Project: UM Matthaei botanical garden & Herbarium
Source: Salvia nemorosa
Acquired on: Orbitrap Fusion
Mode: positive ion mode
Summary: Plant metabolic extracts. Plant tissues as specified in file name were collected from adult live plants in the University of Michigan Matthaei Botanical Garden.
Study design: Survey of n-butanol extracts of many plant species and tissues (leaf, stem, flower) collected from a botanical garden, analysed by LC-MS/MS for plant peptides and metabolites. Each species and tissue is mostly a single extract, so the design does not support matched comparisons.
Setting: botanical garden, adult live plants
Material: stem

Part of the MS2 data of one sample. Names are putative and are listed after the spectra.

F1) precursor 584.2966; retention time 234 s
pic 584.2961 intensité 100 precursor
pic 204.1018 intensité 39 C12H14NO2+
pic 147.0439 intensité 20 C9H7O2+
pic 438.2428 intensité 15 C30H32NO2+
pic 292.2022 intensité 4 C16H26N3O2+
pic 218.1173 intensité 4 C13H16NO2+
pic 275.1745 intensité 3 C16H23N2O2+
pic 334.9245 intensité 3
pic 334.8854 intensité 2
pic 423.4309 intensité 2
pic 275.0921 intensité 1
pic 274.1903 intensité 1
pic 558.6348 intensité 1
pic 423.4873 intensité 1
pic 328.1972 intensité 1
pic 421.2174 intensité 1
pic 186.1285 intensité 1
pic 55.9242 intensité 1
pic 58.9072 intensité 1
F2) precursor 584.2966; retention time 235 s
pic 584.2962 intensité 100 precursor
pic 204.1017 intensité 45 C12H14NO2+
pic 147.0441 intensité 21 C9H7O2+
pic 438.2422 intensité 18 C30H32NO2+
pic 292.2012 intensité 4 C16H26N3O2+
pic 567.2678 intensité 3 C31H39N2O8+ loss of NH3
pic 218.1174 intensité 3 C13H16NO2+
pic 566.2833 intensité 2
pic 275.1761 intensité 2 C16H23N2O2+
pic 204.1315 intensité 2
pic 339.0059 intensité 2
pic 151.9438 intensité 1
pic 415.4836 intensité 1
pic 531.4064 intensité 1
pic 193.2226 intensité 1
pic 191.1895 intensité 1
pic 94.9662 intensité 1
pic 71.0754 intensité 1
pic 56.9365 intensité 1
F3) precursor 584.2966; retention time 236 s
pic 584.2960 intensité 100 precursor
pic 204.1018 intensité 40 C12H14NO2+
pic 147.0441 intensité 22 C9H7O2+
pic 438.2405 intensité 18
pic 292.2014 intensité 5 C16H26N3O2+
pic 218.1172 intensité 4 C13H16NO2+
pic 350.1594 intensité 4 C18H24NO6+
pic 334.9018 intensité 4
pic 334.9422 intensité 2
pic 172.1419 intensité 2
pic 274.1912 intensité 2 C16H24N3O+
pic 275.0900 intensité 2
pic 423.5123 intensité 2
pic 275.1757 intensité 2 C16H23N2O2+
pic 421.2288 intensité 2 C29H29N2O+
pic 82.9132 intensité 2
pic 336.2017 intensité 2
pic 389.7552 intensité 2
pic 73.9093 intensité 1
pic 550.5689 intensité 1
pic 450.6898 intensité 1
pic 149.0694 intensité 1

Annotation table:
F1 (584.2966): Likely formula C31H41N3O8 ([M+H]+, ion C31H42N3O8+). (p = 0.98)
F2 (584.2966): Likely formula C31H41N3O8 ([M+H]+, ion C31H42N3O8+).
F3 (584.2966): Likely formula C31H41N3O8 ([M+H]+, ion C31H42N3O8+).
